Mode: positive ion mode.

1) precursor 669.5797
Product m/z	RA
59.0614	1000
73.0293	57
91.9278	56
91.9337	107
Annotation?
Composition C39H77N2O6+; not identified further. Another ion of the same compound would help confirm this. Retention time: 12.3 min.
Assigned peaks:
59.0614 = C2H7N2+
73.0293 = C3H5O2+

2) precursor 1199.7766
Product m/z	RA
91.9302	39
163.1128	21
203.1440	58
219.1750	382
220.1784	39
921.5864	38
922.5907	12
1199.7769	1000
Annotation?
[M+Na]+ of C73H108O12: Antioxidant 1010, CC(C)(C)c1cc(CCC(=O)OCC(COC(=O)CCc2cc(C(C)(C)C)c(O)c(C(C)(C)C)c2)(COC(=O)CCc2cc(C(C)(C)C)c(O)c(C(C)(C)C)c2)COC(=O)CCc2cc(C(C)(C)C)c(O)c(C(C)(C)C)c2)cc(C(C)(C)C)c1O. Retention time: 12.4 min.
Candidates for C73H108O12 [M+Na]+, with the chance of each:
Antioxidant 1010, CC(C)(C)c1cc(CCC(=O)OCC(COC(=O)CCc2cc(C(C)(C)C)c(O)c(C(C)(C)C)c2)(COC(=O)CCc2cc(C(C)(C)C)c(O)c(C(C)(C)C)c2)COC(=O)CCc2cc(C(C)(C)C)c(O)c(C(C)(C)C)c2)cc(C(C)(C)C)c1O, p=94%
not listed, p=6%
Assigned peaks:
163.1128 = C11H15O+
203.1440 = C14H19O+
219.1750 = C15H23O+ from *Cc1cc(C(C)(C)C)c(O)c(C(C)(C)C)c1
921.5864 = C56H82NaO9+
1199.7769 = precursor

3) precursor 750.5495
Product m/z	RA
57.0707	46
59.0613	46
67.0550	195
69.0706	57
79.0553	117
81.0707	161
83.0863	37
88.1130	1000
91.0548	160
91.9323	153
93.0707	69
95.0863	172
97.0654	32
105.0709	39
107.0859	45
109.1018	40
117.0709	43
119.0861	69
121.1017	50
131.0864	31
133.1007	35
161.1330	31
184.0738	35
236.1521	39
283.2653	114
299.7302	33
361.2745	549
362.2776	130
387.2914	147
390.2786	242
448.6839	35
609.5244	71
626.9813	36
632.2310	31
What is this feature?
[M+H]+ of PE O-38:6, C43H76NO7P. Retention time: 12.8 min.
Assigned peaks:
57.0707 = C4H9+
67.0550 = C5H7+
69.0706 = C5H9+
79.0553 = C6H7+
81.0707 = C6H9+
88.1130 = C5H14N+
91.0548 = C7H7+
93.0707 = C7H9+
95.0863 = C7H11+
107.0859 = C8H11+
117.0709 = C9H9+
119.0861 = C9H11+
121.1017 = C9H13+
283.2653 = C18H35O2+
361.2745 = C23H37O3+
387.2914 = C25H39O3+
390.2786 = C20H41NO4P+

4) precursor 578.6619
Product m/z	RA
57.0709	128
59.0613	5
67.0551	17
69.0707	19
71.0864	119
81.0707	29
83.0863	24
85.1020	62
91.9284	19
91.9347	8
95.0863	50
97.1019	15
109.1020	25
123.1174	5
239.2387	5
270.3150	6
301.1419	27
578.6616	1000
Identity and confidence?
Composition C40H84N+; not identified further. Class: Organonitrogen compounds. Retention time: 14.7 min.
Assigned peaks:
57.0709 = C4H9+
69.0707 = C5H9+
71.0864 = C5H11+
83.0863 = C6H11+
85.1020 = C6H13+
97.1019 = C7H13+
578.6616 = precursor

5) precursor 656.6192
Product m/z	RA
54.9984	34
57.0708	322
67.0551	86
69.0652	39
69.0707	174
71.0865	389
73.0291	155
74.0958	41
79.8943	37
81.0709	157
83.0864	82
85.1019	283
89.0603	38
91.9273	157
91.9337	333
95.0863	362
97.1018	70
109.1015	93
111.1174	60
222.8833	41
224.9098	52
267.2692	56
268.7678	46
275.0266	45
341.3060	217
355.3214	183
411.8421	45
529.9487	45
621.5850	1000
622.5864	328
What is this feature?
Head-group and chain ions give diacylglycerol: DG 18:0_19:0, C40H78O5, [M+NH4]+. Retention time: 15.1 min.
Assigned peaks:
57.0708 = C4H9+
67.0551 = C5H7+
69.0707 = C5H9+
71.0865 = C5H11+
73.0291 = C3H5O2+
81.0709 = C6H9+
83.0864 = C6H11+
85.1019 = C6H13+
95.0863 = C7H11+
97.1018 = C7H13+
109.1015 = C8H13+
111.1174 = C8H15+
267.2692 = C18H35O+
341.3060 = C21H41O3+
355.3214 = C22H43O3+
621.5850 = C40H77O4+ (H2O + NH3 lost)

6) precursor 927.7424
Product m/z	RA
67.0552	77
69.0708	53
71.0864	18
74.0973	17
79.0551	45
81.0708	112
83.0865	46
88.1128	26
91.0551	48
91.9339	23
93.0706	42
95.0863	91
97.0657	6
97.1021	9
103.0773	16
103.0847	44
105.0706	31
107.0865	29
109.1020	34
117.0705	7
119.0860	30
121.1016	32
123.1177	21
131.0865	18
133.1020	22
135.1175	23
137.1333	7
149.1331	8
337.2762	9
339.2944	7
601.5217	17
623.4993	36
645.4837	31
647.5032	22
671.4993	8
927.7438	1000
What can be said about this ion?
Likely formula C59H100O6 ([M+Na]+, ion C59H100NaO6+). Class: Glycerolipids. Retention time: 16.1 min.
Assigned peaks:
67.0552 = C5H7+
69.0708 = C5H9+
71.0864 = C5H11+
79.0551 = C6H7+
81.0708 = C6H9+
83.0865 = C6H11+
91.0551 = C7H7+
93.0706 = C7H9+
95.0863 = C7H11+
97.0657 = C6H9O+
97.1021 = C7H13+
105.0706 = C8H9+
107.0865 = C8H11+
109.1020 = C8H13+
117.0705 = C9H9+
119.0860 = C9H11+
121.1016 = C9H13+
123.1177 = C9H15+
131.0865 = C10H11+
133.1020 = C10H13+
135.1175 = C10H15+
137.1333 = C10H17+
149.1331 = C11H17+
337.2762 = C21H37O3+
647.5032 = C41H68NaO4+
927.7438 = precursor

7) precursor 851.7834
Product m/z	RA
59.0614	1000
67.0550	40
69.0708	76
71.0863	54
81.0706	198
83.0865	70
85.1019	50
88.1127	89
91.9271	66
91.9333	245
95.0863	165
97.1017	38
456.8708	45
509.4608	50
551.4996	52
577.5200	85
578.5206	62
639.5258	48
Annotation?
Composition C52H103N2O6+; not identified further. Another ion of the same compound would help confirm this. Retention time: 16.7 min.
Assigned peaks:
59.0614 = C2H7N2+
69.0708 = C5H9+
71.0863 = C5H11+
81.0706 = C6H9+
83.0865 = C6H11+
85.1019 = C6H13+
88.1127 = C5H14N+
95.0863 = C7H11+
509.4608 = C32H61O4+

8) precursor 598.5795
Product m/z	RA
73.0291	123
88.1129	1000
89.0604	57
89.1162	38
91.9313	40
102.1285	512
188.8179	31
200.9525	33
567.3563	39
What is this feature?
Ion formula probably C37H76NO4+. Retention time: 17.8 min.
Assigned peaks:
73.0291 = C3H5O2+

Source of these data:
Source: Homo sapiens
Acquired on: Q-Exactive
Preparation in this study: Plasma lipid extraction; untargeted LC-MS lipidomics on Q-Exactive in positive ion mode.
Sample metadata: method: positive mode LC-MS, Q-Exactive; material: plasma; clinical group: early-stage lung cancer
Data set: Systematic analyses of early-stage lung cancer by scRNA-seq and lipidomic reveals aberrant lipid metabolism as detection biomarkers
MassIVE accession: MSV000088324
